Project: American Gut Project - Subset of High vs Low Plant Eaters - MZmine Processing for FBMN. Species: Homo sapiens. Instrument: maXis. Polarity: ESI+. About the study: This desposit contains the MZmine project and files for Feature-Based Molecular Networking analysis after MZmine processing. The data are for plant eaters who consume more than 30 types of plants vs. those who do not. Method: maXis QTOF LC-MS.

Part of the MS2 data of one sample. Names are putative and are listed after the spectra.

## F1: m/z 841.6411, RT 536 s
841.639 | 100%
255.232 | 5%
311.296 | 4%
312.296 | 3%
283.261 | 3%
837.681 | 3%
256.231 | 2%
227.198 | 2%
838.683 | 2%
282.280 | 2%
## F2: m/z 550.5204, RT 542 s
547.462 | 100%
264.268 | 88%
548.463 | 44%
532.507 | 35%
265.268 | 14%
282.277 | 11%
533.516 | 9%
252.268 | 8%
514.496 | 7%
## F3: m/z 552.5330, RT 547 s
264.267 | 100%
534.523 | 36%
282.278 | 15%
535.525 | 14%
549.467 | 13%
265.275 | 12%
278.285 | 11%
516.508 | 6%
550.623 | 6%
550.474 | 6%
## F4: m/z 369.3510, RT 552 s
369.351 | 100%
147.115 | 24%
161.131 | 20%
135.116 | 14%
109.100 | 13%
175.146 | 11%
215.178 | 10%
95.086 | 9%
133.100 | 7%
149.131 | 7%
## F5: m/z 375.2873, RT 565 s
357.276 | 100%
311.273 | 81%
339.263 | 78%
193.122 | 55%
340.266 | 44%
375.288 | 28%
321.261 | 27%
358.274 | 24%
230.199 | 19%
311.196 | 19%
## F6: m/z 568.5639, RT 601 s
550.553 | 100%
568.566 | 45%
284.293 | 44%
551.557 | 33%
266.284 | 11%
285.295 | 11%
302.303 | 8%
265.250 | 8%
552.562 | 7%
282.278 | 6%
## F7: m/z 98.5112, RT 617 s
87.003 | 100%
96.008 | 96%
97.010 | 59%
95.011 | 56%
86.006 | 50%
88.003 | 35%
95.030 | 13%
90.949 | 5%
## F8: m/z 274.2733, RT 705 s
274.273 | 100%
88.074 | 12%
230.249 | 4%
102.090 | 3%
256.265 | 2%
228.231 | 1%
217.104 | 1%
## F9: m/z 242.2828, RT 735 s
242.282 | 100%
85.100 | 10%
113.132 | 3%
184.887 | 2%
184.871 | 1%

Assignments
F1 (841.6411): No confident match or formula.
F2 (550.5204): Lipid: Cer 18:1;O2/17:1 (C35H67NO3, [M+H]+).
Assigned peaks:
- m/z 252.268 C17H34N+
- m/z 264.268 C18H34N+
- m/z 282.277 C18H36NO+
- m/z 514.496 C35H64NO+ (2 H2O lost)
- m/z 532.507 C35H66NO2+ (H2O lost)
F3 (552.5330): Lipid: Cer 18:1;O2/17:0 (C35H69NO3, [M+H]+).
Assigned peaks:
- m/z 264.267 C18H34N+
- m/z 282.278 C18H36NO+
- m/z 516.508 C35H66NO+ (2 H2O lost)
- m/z 534.523 C35H68NO2+ (H2O lost)
F4 (369.3510): Ion formula C27H45+; adduct and structure open. Class: Steroids and steroid derivatives.
Assigned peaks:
- m/z 95.086 C7H11+
- m/z 109.100 C8H13+
- m/z 133.100 C10H13+
- m/z 135.116 C10H15+
- m/z 147.115 C11H15+
- m/z 149.131 C11H17+
- m/z 161.131 C12H17+
- m/z 175.146 C13H19+ (C14H26 lost)
- m/z 215.178 C16H23+ (C11H22 lost)
- m/z 369.351 C27H45+ precursor
F5 (375.2873): Ion formula C24H39O3+; adduct and structure open.
Assigned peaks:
- m/z 193.122 C12H17O2+ (C12H22O lost)
- m/z 311.273 C23H35+ (CH2O2 + H2O lost)
- m/z 339.263 C24H35O+ (2 H2O lost)
- m/z 357.276 C24H37O2+ (H2O lost)
- m/z 375.288 C24H39O3+ precursor
F6 (568.5639): C36H73NO3, [M+H]+: Cer 36:0;O2 or an isomer (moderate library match). Only the total of carbons and double bonds is known. Class: ceramide.
Assigned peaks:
- m/z 266.284 C18H36N+
- m/z 284.293 C18H38NO+
- m/z 302.303 C18H40NO2+
- m/z 550.553 C36H72NO2+ (H2O lost)
- m/z 568.566 C36H74NO3+ precursor
F7 (98.5112): No confident match or formula.
F8 (274.2733): Ion C16H36NO2+, likely [M+H]+ of C16H35NO2; structure open.
Structure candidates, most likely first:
- Lauryldiethanolamine, CCCCCCCCCCCCN(CCO)CCO as [M+H]+, p=0.30
- Palmitic acid, CCCCCCCCCCCCCCCC(=O)O as [M+NH4]+, p=0.16
- not listed, p=0.54
Assigned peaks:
- m/z 88.074 C4H10NO+ (C12H26O lost)
- m/z 102.090 C5H12NO+ (C11H24O lost)
- m/z 228.231 C14H30NO+ (C2H6O lost)
- m/z 274.273 C16H36NO2+ precursor
F9 (242.2828): Ion formula C16H36N+; adduct and structure open. Class: Organonitrogen compounds.
Assigned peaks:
- m/z 85.100 C6H13+ (C10H23N lost)
- m/z 113.132 C8H17+ (C8H19N lost)
- m/z 242.282 C16H36N+ precursor
